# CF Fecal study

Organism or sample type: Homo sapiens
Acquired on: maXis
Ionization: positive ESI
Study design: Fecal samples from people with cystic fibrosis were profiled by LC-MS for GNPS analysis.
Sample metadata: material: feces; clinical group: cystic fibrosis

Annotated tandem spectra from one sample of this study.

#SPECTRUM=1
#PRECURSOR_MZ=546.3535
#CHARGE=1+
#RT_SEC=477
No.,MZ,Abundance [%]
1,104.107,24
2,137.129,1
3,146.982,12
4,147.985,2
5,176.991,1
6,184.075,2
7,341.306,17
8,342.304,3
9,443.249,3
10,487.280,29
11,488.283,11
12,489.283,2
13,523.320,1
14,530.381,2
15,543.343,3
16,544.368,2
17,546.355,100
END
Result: [M+Na]+ of LPC 18:0, C26H54NO7P; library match, given at the level the spectrum supports. The spectrum gives chain length, not branching or attachment site. Compound class: lysophosphatidylcholine.
Peak formulas, by exact mass: 104.107: C5H14NO+ | 146.982: C2H5NaO4P+ | 176.991: C3H7NaO5P+ | 184.075: C12H10NO+ | 341.306: C21H41O3+ | 487.280: C23H45NaO7P+ loss of C3H9N | 546.355: C26H54NNaO7P+ precursor

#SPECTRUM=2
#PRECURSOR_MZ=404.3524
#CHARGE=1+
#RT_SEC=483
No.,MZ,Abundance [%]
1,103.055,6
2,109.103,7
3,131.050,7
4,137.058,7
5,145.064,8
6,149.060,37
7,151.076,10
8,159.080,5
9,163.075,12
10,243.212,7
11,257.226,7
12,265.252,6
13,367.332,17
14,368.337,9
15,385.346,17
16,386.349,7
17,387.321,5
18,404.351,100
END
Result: Ion formula C26H46NO2+; adduct and structure open. Confidence 0.91.
Peak formulas, by exact mass: 103.055: C8H7+ | 131.050: C9H7O+ | 145.064: C10H9O+ | 149.060: C9H9O2+ | 159.080: C11H11O+ | 163.075: C10H11O2+ | 243.212: C18H27+ | 257.226: C19H29+ | 265.252: C18H33O+ | 404.351: C26H46NO2+ precursor

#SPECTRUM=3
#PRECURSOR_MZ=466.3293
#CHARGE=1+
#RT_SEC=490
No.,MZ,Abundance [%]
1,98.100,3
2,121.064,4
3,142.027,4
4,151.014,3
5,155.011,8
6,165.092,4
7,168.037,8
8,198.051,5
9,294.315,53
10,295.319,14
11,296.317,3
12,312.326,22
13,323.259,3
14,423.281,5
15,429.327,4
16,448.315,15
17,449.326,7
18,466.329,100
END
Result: C23H49NO6P+; most likely C23H48NO6P as [M+H]+. No structure assigned. Likely class: Glycerophospholipids. Confidence 0.94.
Chance of each structure for C23H48NO6P [M+H]+: CCCCCCCCC=CCCCCCCCCNCCOP(=O)(O)OCC(O)CO (in silico) 0.09 | not listed 0.91
Peak formulas, by exact mass: 121.064: C8H9O+ | 142.027: C2H9NO4P+ | 155.011: C3H8O5P+ | 294.315: C20H40N+ | 312.326: C20H42NO+ | 466.329: C23H49NO6P+ precursor

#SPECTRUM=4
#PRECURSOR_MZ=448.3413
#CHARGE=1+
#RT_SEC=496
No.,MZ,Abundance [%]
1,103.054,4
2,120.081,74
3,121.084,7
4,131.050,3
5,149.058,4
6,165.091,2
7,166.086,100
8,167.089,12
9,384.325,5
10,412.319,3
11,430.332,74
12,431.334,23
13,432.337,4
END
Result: Ion formula C27H46NO4+; adduct and structure open. Likely class: Carboxylic acids and derivatives. Confidence 1.00.
Peak formulas, by exact mass: 120.081: C8H10N+ | 166.086: C9H12NO2+ | 384.325: C26H42NO+ loss of CH2O2 + H2O | 430.332: C27H44NO3+ loss of H2O

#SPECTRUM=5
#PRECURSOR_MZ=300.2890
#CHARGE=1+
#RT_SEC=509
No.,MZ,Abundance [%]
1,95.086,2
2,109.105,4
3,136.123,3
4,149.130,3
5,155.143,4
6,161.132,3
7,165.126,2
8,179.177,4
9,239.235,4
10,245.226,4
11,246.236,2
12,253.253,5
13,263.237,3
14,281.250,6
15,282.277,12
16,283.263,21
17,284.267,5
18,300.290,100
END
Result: Ion formula C18H38NO2+; adduct and structure open. Confidence 1.00.
Peak formulas, by exact mass: 95.086: C7H11+ | 155.143: C10H19O+ | 161.132: C12H17+ | 165.126: C11H17O+ | 239.235: C16H31O+ loss of C2H7NO | 253.253: C17H33O+ loss of CH5NO | 283.263: C18H35O2+ loss of NH3 | 300.290: C18H38NO2+ precursor

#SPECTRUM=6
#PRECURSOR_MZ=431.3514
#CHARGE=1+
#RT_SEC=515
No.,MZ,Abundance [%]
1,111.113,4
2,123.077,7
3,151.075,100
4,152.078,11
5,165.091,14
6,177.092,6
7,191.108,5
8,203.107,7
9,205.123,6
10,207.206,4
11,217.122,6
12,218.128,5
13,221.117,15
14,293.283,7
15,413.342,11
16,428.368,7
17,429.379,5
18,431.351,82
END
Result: Ion formula C28H47O3+; adduct and structure open. Likely class: Prenol lipids. Confidence 1.00.
Peak formulas, by exact mass: 151.075: C9H11O2+ | 165.091: C10H13O2+ | 177.092: C11H13O2+ | 203.107: C13H15O2+ | 205.123: C13H17O2+ | 217.122: C14H17O2+ | 221.117: C13H17O3+ | 293.283: C20H37O+ | 413.342: C28H45O2+ loss of H2O | 431.351: C28H47O3+ precursor

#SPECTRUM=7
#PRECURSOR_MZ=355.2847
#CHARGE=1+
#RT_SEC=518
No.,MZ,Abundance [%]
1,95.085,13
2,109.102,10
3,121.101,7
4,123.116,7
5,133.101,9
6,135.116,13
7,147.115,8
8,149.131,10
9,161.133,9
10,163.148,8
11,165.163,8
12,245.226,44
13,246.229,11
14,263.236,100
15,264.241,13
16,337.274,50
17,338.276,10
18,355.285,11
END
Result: C21H39O4+; most likely C21H38O4 as [M+H]+. No structure assigned. Likely class: Fatty Acyls. Confidence 0.96.
Peak formulas, by exact mass: 95.085: C7H11+ | 109.102: C8H13+ | 121.101: C9H13+ | 123.116: C9H15+ | 133.101: C10H13+ | 135.116: C10H15+ | 149.131: C11H17+ | 161.133: C12H17+ | 163.148: C12H19+ | 165.163: C12H21+ | 245.226: C18H29+ | 263.236: C18H31O+ loss of C3H8O3 | 337.274: C21H37O3+ loss of H2O | 355.285: C21H39O4+ precursor

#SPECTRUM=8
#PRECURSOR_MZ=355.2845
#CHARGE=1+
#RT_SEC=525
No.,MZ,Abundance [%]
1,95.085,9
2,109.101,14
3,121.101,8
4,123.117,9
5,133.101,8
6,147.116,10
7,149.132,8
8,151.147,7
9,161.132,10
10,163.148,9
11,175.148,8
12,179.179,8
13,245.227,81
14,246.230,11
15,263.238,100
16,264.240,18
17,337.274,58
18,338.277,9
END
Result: C21H39O4+; most likely C21H38O4 as [M+H]+. No structure assigned. Confidence 0.97.
Peak formulas, by exact mass: 95.085: C7H11+ | 109.101: C8H13+ | 121.101: C9H13+ | 123.117: C9H15+ | 133.101: C10H13+ | 147.116: C11H15+ | 149.132: C11H17+ | 151.147: C11H19+ | 161.132: C12H17+ | 163.148: C12H19+ | 175.148: C13H19+ | 179.179: C13H23+ | 245.227: C18H29+ | 263.238: C18H31O+ loss of C3H8O3 | 337.274: C21H37O3+ loss of H2O

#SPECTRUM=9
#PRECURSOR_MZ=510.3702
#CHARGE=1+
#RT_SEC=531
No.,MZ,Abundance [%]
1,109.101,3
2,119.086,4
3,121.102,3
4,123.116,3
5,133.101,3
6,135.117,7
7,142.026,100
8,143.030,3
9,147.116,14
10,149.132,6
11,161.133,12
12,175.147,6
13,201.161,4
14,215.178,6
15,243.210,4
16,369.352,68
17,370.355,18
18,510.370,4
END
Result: Level 2: C29H52NO4P | [M+H]+ | CC(C)CCCC(C)C1CCC2C3CC=C4CC(OP(=O)(O)OCCN)CCC4(C)C3CCC12C.
Peak formulas, by exact mass: 109.101: C8H13+ | 119.086: C9H11+ | 123.116: C9H15+ | 133.101: C10H13+ | 135.117: C10H15+ | 142.026: C2H9NO4P+ | 147.116: C11H15+ | 149.132: C11H17+ | 161.133: C12H17+ | 175.147: C13H19+ | 215.178: C16H23+ | 243.210: C18H27+ | 369.352: C27H45+ (*C1CCC2(C)C(=CCC3C2CCC2(C)C(C(C)CCCC(C)C)CCC32)C1) | 510.370: C29H53NO4P+ precursor

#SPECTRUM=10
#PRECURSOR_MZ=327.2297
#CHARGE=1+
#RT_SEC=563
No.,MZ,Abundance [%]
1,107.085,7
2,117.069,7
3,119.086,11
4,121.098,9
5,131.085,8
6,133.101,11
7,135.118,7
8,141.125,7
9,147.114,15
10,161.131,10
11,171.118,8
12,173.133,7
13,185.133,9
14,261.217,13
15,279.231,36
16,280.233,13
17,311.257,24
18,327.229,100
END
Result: Ion formula C20H32NaO2+; adduct and structure open. Confidence 0.90.
Chance of each structure for C20H32O2 [M+Na]+: Copalic acid, C=C1CCC2C(C)(C)CCCC2(C)C1CCC(C)=CC(=O)O 0.28 | not listed 0.72
Peak formulas, by exact mass: 107.085: C8H11+ | 117.069: C9H9+ | 119.086: C9H11+ | 131.085: C10H11+ | 133.101: C10H13+ | 173.133: C13H17+ | 185.133: C14H17+ | 261.217: C16H30NaO+ loss of C4H2O | 279.231: C18H31O2+ loss of C2HNa | 327.229: C20H32NaO2+ precursor

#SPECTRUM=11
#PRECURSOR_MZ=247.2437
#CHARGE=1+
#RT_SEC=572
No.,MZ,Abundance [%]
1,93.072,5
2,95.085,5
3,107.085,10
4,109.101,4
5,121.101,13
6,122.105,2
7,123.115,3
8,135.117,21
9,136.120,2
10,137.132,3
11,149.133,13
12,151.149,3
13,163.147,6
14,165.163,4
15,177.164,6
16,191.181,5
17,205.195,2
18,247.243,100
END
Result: Ion formula C18H31+; adduct and structure open. Confidence 1.00.
Peak formulas, by exact mass: 95.085: C7H11+ | 107.085: C8H11+ | 109.101: C8H13+ | 121.101: C9H13+ | 135.117: C10H15+ | 137.132: C10H17+ | 149.133: C11H17+ loss of C7H14 | 151.149: C11H19+ loss of C7H12 | 163.147: C12H19+ loss of C6H12 | 165.163: C12H21+ loss of C6H10 | 177.164: C13H21+ loss of C5H10 | 205.195: C15H25+ loss of C3H6 | 247.243: C18H31+ precursor

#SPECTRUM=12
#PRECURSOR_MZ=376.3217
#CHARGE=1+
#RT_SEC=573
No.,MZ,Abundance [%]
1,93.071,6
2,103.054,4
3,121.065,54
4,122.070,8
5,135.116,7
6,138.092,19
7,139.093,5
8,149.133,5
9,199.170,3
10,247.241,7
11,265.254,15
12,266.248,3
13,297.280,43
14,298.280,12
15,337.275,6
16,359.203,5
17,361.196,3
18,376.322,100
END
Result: Ion formula C24H42NO2+; adduct and structure open. Likely class: Phenols. Confidence 1.00.
Peak formulas, by exact mass: 103.054: C8H7+ | 121.065: C8H9O+ | 135.116: C10H15+ | 149.133: C11H17+ | 247.241: C18H31+ | 266.248: C17H32NO+ | 297.280: C19H37O2+ loss of C5H5N | 376.322: C24H42NO2+ precursor

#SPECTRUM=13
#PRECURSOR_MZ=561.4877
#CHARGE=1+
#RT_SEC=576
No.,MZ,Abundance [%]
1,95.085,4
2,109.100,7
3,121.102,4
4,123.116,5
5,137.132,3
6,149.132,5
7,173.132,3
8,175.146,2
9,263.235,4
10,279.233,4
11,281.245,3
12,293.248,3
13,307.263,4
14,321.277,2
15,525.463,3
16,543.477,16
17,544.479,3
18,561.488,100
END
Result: Ion formula C36H65O4+; adduct and structure open. Likely class: Fatty Acyls. Confidence 0.94.
Peak formulas, by exact mass: 95.085: C7H11+ | 109.100: C8H13+ | 121.102: C9H13+ | 123.116: C9H15+ | 137.132: C10H17+ | 149.132: C11H17+ | 173.132: C13H17+ | 293.248: C19H33O2+ | 307.263: C20H35O2+ | 321.277: C21H37O2+ | 525.463: C36H61O2+ loss of 2 H2O | 543.477: C36H63O3+ loss of H2O | 561.488: C36H65O4+ precursor

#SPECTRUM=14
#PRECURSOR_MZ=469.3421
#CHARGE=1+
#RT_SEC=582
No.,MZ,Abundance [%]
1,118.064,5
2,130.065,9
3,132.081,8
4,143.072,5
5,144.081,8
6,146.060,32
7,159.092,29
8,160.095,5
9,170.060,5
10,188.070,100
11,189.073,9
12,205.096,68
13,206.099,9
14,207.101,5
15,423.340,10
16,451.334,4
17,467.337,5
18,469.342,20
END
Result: C29H45N2O3+; most likely C29H44N2O3 as [M+H]+. No structure assigned. Likely class: Carboxylic acids and derivatives. Confidence 0.97.
Peak formulas, by exact mass: 130.065: C9H8N+ | 132.081: C9H10N+ | 144.081: C10H10N+ | 146.060: C9H8NO+ | 159.092: C10H11N2+ | 170.060: C11H8NO+ | 188.070: C11H10NO2+ | 205.096: C11H13N2O2+

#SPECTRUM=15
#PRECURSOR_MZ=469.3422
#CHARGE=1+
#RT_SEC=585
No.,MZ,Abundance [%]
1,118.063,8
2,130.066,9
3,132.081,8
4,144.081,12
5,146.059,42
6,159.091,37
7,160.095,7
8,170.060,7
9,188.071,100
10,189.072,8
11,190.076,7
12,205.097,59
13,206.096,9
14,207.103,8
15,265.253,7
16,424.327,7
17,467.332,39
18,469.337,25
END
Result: C29H45N2O3+; most likely C29H44N2O3 as [M+H]+. No structure assigned. Likely class: Carboxylic acids and derivatives. Confidence 0.95.
Peak formulas, by exact mass: 130.066: C9H8N+ | 132.081: C9H10N+ | 144.081: C10H10N+ | 159.091: C10H11N2+ | 170.060: C11H8NO+ | 188.071: C11H10NO2+ | 205.097: C11H13N2O2+ | 206.096: C15H12N+ | 265.253: C18H33O+

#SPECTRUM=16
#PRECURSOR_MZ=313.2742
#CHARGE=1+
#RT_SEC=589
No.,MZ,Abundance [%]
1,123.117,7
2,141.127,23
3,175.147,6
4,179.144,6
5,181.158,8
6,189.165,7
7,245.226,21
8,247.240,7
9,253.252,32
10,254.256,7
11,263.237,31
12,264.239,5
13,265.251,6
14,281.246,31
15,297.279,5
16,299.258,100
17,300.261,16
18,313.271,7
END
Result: C19H37O3+; most likely C19H36O3 as [M+H]+. No structure assigned. Likely class: Fatty Acyls. Confidence 0.92.
Chance of each structure for C19H36O3 [M+H]+: Methyl 10-oxooctadecanoate, CCCCCCCCC(=O)CCCCCCCCC(=O)OC 0.44 | not listed 0.56
Peak formulas, by exact mass: 123.117: C9H15+ | 141.127: C9H17O+ | 181.158: C12H21O+ | 245.226: C18H29+ loss of CH8O3 | 247.240: C18H31+ loss of CH6O3 | 253.252: C17H33O+ loss of C2H4O2 | 263.237: C18H31O+ loss of CH6O2 | 281.246: C18H33O2+ loss of CH4O | 299.258: C18H35O3+ loss of CH2 | 313.271: C19H37O3+ precursor

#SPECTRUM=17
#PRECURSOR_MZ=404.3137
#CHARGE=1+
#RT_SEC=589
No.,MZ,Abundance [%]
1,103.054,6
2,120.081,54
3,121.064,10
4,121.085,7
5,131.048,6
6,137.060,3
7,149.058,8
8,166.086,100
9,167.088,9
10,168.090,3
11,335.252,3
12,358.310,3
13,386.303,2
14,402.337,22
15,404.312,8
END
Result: Ion formula C25H42NO3+; adduct and structure open. Confidence 1.00.
Peak formulas, by exact mass: 103.054: C8H7+ | 120.081: C8H10N+ | 121.064: C8H9O+ | 131.048: C9H7O+ | 166.086: C9H12NO2+ | 404.312: C25H42NO3+ precursor

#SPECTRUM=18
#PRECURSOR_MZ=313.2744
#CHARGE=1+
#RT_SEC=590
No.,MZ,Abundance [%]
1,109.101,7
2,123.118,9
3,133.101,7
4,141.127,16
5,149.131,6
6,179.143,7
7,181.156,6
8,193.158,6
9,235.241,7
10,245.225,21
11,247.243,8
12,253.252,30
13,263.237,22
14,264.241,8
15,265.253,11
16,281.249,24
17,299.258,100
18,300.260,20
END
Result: C19H37O3+; most likely C19H36O3 as [M+H]+. No structure assigned. Likely class: Fatty Acyls. Confidence 0.92.
Chance of each structure for C19H36O3 [M+H]+: Methyl 10-oxooctadecanoate, CCCCCCCCC(=O)CCCCCCCCC(=O)OC 0.44 | not listed 0.56
Peak formulas, by exact mass: 109.101: C8H13+ | 133.101: C10H13+ | 141.127: C9H17O+ | 149.131: C11H17+ | 235.241: C17H31+ loss of C2H6O3 | 245.225: C18H29+ loss of CH8O3 | 253.252: C17H33O+ loss of C2H4O2 | 263.237: C18H31O+ loss of CH6O2 | 265.253: C18H33O+ loss of CH4O2 | 281.249: C18H33O2+ loss of CH4O | 299.258: C18H35O3+ loss of CH2

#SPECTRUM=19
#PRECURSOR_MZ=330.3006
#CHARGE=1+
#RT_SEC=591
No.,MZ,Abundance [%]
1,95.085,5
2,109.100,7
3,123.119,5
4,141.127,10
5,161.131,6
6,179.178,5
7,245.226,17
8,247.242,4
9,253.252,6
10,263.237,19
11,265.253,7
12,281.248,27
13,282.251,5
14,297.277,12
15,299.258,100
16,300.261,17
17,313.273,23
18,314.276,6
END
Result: C19H40NO3+; most likely C19H36O3 as [M+NH4]+. No structure assigned. Likely class: Fatty Acyls. Confidence 0.94.
Chance of each structure for C19H36O3 [M+NH4]+: Methyl 10-oxooctadecanoate, CCCCCCCCC(=O)CCCCCCCCC(=O)OC 0.26 | Methyl 12-oxooctadecanoate, CCCCCCC(=O)CCCCCCCCCCC(=O)OC 0.05 | Methyl 9-oxooctadecanoate, CCCCCCCCCC(=O)CCCCCCCC(=O)OC 0.03 | not listed 0.66
Peak formulas, by exact mass: 95.085: C7H11+ | 109.100: C8H13+ | 141.127: C9H17O+ | 179.178: C13H23+ | 245.226: C18H29+ loss of CH11NO3 | 247.242: C18H31+ loss of CH9NO3 | 253.252: C17H33O+ loss of C2H7NO2 | 263.237: C18H31O+ loss of CH9NO2 | 265.253: C18H33O+ loss of CH7NO2 | 281.248: C18H33O2+ loss of CH7NO | 299.258: C18H35O3+ loss of CH5N | 313.273: C19H37O3+ loss of NH3

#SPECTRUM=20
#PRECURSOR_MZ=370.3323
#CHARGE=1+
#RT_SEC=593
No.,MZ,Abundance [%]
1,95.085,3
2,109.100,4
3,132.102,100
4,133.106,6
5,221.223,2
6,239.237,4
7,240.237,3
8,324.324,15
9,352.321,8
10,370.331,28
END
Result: Level 3: C22H43NO3 | [M+H]+ | Leu-C16:0 or isomer | CCCCCCCCCCCCCCCC(=O)NC(CC(C)C)C(=O)O Chain, branch and double-bond positions are not determined.
Peak formulas, by exact mass: 132.102: C6H14NO2+ | 324.324: C21H42NO+ loss of CH2O2 | 352.321: C22H42NO2+ loss of H2O | 370.331: C22H44NO3+ precursor

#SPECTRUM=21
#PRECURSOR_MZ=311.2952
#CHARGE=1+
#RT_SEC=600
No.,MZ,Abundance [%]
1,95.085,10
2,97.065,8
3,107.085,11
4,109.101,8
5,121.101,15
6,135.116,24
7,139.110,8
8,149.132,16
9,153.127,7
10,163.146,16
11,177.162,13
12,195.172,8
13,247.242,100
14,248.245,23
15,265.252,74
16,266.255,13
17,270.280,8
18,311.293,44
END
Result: C20H39O2+; most likely C20H38O2 as [M+H]+. No structure assigned. Likely class: Fatty Acyls. Confidence 0.96.
Peak formulas, by exact mass: 95.085: C7H11+ | 97.065: C6H9O+ | 107.085: C8H11+ | 109.101: C8H13+ | 121.101: C9H13+ | 135.116: C10H15+ | 149.132: C11H17+ | 153.127: C10H17O+ | 247.242: C18H31+ loss of C2H8O2 | 265.252: C18H33O+ loss of C2H6O | 311.293: C20H39O2+ precursor

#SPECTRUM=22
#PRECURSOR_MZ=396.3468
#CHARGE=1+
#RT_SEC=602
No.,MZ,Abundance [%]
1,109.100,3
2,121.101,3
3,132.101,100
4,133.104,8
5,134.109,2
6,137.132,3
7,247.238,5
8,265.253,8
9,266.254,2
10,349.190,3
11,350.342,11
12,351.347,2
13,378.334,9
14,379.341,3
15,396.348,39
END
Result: Ion formula C24H46NO3+; adduct and structure open. Confidence 1.00.
Peak formulas, by exact mass: 132.101: C6H14NO2+ | 265.253: C18H33O+ | 350.342: C23H44NO+ loss of CH2O2 | 378.334: C24H44NO2+ loss of H2O | 396.348: C24H46NO3+ precursor

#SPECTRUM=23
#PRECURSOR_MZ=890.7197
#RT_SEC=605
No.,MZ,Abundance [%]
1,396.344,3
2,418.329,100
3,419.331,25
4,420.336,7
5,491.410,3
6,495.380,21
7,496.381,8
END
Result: No confident match or formula.

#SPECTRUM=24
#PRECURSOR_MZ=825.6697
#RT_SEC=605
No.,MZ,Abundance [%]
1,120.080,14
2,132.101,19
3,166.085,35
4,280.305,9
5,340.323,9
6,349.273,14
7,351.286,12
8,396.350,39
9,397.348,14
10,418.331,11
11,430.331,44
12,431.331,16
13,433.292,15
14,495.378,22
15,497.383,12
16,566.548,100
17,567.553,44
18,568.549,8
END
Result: Unassigned.

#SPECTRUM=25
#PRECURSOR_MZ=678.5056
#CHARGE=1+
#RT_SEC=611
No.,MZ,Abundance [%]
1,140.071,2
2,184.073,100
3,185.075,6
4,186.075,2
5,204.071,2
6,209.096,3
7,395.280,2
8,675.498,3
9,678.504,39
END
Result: PC 28:0, C36H72NO8P, [M+H]+; phosphatidylcholine by its class-specific fragments. Only the total of carbons and double bonds is known.
Peak formulas, by exact mass: 184.073: C5H15NO4P+ | 678.504: C36H73NO8P+ precursor

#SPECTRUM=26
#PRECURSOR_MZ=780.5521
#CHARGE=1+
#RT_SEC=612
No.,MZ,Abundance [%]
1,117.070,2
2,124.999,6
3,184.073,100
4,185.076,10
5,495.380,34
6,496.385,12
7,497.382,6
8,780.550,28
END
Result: Lipid: PC 36:5 (C44H78NO8P, [M+H]+). Sum composition; the individual chains are not resolved.
Peak formulas, by exact mass: 124.999: C2H6O4P+ | 184.073: C5H15NO4P+ | 780.550: C44H79NO8P+ precursor

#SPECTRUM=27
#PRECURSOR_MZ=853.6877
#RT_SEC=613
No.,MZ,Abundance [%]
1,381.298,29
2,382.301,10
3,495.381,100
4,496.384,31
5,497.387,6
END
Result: No annotation.

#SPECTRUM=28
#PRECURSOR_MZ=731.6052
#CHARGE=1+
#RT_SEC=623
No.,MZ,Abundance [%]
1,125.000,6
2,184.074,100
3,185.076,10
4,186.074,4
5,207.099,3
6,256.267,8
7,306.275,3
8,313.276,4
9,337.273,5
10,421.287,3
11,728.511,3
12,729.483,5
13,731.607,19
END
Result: Fragments are those of a sphingomyelin. Mass fits SM 36:1;O2, C41H83N2O6P, as [M+H]+. Sum composition; the individual chains are not resolved.
Peak formulas, by exact mass: 125.000: C2H6O4P+ | 337.273: C21H37O3+ | 731.607: C41H84N2O6P+ precursor

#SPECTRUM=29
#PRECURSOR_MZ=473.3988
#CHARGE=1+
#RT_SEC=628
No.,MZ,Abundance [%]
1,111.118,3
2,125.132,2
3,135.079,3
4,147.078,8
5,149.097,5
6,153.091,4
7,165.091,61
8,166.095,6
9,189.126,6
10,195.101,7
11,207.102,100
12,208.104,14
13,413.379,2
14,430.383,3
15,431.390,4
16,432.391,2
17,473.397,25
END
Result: Tentative: alpha-TOCHOPHERYL ACETATE (C31H52O3, [M+H]+), CC(=O)Oc1c(C)c(C)c2c(c1C)CCC(C)(CCCC(C)CCCC(C)CCCC(C)C)O2, or a close isomer. The spectrum does not place double bonds or branches. Belongs to Lipids and lipid-like molecules / Prenol lipids.
Peak formulas, by exact mass: 125.132: C9H17+ | 149.097: C10H13O+ | 153.091: C9H13O2+ | 165.091: C10H13O2+ | 189.126: C13H17O+ | 207.102: C12H15O3+ | 431.390: C29H51O2+ loss of C2H2O | 473.397: C31H53O3+ precursor
